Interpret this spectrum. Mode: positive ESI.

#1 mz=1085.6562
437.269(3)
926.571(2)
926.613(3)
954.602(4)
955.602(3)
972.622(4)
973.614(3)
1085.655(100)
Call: Not annotated. Elutes at 467 s.

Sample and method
Species named by the depositors: Homo sapiens
MS platform: maXis
Project: Mattress Dust
Tags: asthma
